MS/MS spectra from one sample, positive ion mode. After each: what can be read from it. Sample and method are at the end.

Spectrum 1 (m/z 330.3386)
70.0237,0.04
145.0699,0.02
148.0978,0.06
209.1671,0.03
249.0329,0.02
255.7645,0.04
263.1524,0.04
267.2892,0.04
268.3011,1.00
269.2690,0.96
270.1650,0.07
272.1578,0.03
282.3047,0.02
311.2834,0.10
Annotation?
The ion is C20H44NO2+. Retention 741 s.
Peak formulas, by exact mass: m/z 268.3011 C18H38N+ (loss of C2H6O2)

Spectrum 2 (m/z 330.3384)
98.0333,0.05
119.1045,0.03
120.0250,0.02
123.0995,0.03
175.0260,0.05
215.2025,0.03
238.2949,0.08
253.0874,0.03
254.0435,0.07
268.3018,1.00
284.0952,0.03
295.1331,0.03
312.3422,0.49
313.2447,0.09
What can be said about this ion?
The ion is C20H44NO2+. Retention 832 s.
Peak formulas, by exact mass: m/z 268.3018 C18H38N+ (loss of C2H6O2)

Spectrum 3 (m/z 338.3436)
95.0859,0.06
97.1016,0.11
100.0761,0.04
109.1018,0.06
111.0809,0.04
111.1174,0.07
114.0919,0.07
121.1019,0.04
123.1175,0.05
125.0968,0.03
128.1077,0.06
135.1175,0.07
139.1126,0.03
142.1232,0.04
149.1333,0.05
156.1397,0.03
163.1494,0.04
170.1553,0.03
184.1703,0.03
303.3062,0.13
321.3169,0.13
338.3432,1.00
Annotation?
Ion C22H44NO+, likely [M+H]+ of C22H43NO; structure open. Class: Fatty Acyls. Retention 864 s.
Peak formulas, by exact mass: m/z 95.0859 C7H11+; m/z 97.1016 C7H13+; m/z 100.0761 C5H10NO+; m/z 109.1018 C8H13+; m/z 111.0809 C7H11O+; m/z 111.1174 C8H15+; m/z 114.0919 C6H12NO+; m/z 121.1019 C9H13+; m/z 123.1175 C9H15+; m/z 125.0968 C8H13O+; m/z 128.1077 C7H14NO+; m/z 135.1175 C10H15+; m/z 139.1126 C9H15O+ (loss of C13H29N); m/z 142.1232 C8H16NO+ (loss of C14H28); m/z 149.1333 C11H17+ (loss of C11H27NO); m/z 156.1397 C9H18NO+ (loss of C13H26); m/z 163.1494 C12H19+ (loss of C10H25NO); m/z 170.1553 C10H20NO+ (loss of C12H24); m/z 184.1703 C11H22NO+ (loss of C11H22); m/z 303.3062 C22H39+ (loss of H2O + NH3); m/z 321.3169 C22H41O+ (loss of NH3); m/z 338.3432 C22H44NO+ precursor

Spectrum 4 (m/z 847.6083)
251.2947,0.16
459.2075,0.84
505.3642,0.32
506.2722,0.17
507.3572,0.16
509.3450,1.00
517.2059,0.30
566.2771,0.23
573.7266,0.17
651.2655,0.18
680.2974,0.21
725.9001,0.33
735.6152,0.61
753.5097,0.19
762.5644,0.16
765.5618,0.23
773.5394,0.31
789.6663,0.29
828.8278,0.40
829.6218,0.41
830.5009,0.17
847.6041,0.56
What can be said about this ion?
Not annotated. Retention 942 s.

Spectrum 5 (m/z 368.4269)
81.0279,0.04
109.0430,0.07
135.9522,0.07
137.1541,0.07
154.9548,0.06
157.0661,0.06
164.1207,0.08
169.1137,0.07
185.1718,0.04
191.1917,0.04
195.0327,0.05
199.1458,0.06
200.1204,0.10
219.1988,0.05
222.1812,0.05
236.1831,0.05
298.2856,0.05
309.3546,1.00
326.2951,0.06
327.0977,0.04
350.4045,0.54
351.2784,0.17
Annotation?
The ion is C25H54N+. Class: Organonitrogen compounds. Retention 950 s.
Peak formulas, by exact mass: m/z 309.3546 C22H45+ (loss of C3H9N)

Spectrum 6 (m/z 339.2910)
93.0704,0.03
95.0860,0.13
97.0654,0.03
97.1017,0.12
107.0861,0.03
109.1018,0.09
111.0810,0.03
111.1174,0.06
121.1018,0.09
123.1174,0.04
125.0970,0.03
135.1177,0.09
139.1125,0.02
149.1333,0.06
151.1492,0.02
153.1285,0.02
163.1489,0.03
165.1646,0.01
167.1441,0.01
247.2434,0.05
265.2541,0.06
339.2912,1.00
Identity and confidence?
The ion is C21H39O3+. Possibly formed in the source. Retention 957 s.
Peak formulas, by exact mass: m/z 93.0704 C7H9+; m/z 95.0860 C7H11+; m/z 97.0654 C6H9O+; m/z 97.1017 C7H13+; m/z 107.0861 C8H11+; m/z 109.1018 C8H13+; m/z 111.0810 C7H11O+; m/z 111.1174 C8H15+; m/z 121.1018 C9H13+; m/z 123.1174 C9H15+; m/z 125.0970 C8H13O+; m/z 135.1177 C10H15+; m/z 139.1125 C9H15O+; m/z 149.1333 C11H17+ (loss of C10H22O3); m/z 151.1492 C11H19+ (loss of C10H20O3); m/z 153.1285 C10H17O+ (loss of C11H22O2); m/z 163.1489 C12H19+ (loss of C9H20O3); m/z 165.1646 C12H21+ (loss of C9H18O3); m/z 167.1441 C11H19O+ (loss of C10H20O2); m/z 247.2434 C18H31+ (loss of C3H8O3); m/z 265.2541 C18H33O+ (loss of C3H6O2); m/z 339.2912 C21H39O3+ precursor

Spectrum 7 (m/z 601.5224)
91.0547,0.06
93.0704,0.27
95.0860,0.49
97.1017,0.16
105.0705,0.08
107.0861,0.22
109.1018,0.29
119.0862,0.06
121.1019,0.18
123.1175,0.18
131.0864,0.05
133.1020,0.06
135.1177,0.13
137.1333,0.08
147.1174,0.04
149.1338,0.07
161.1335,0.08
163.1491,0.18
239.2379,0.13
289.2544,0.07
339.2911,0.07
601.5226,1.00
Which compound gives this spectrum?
Ion C39H69O4+, likely [M+H-H2O]+ of C39H70O5; structure open. Class: Glycerolipids. Retention 959 s.
Peak formulas, by exact mass: m/z 91.0547 C7H7+; m/z 93.0704 C7H9+; m/z 95.0860 C7H11+; m/z 97.1017 C7H13+; m/z 105.0705 C8H9+; m/z 107.0861 C8H11+; m/z 109.1018 C8H13+; m/z 119.0862 C9H11+; m/z 121.1019 C9H13+; m/z 123.1175 C9H15+; m/z 131.0864 C10H11+; m/z 133.1020 C10H13+; m/z 135.1177 C10H15+; m/z 137.1333 C10H17+; m/z 147.1174 C11H15+; m/z 149.1338 C11H17+; m/z 161.1335 C12H17+; m/z 163.1491 C12H19+; m/z 239.2379 C16H31O+; m/z 289.2544 C20H33O+; m/z 339.2911 C21H39O3+; m/z 601.5226 C39H69O4+ precursor

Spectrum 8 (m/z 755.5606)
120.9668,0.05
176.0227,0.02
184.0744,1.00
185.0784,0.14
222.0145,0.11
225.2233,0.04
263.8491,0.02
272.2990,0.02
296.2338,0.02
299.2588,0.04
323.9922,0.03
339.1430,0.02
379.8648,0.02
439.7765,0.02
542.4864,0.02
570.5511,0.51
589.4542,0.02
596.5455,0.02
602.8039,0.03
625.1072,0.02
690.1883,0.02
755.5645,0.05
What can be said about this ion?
No annotation. Retention 992 s.

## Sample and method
Organism or sample type: Homo sapiens
Acquired on: LTQ Orbitrap Velos
Strain: HEK293T
Material: cells
Treatment: viral protein NSP7 plasmid
Time: 48 h
Data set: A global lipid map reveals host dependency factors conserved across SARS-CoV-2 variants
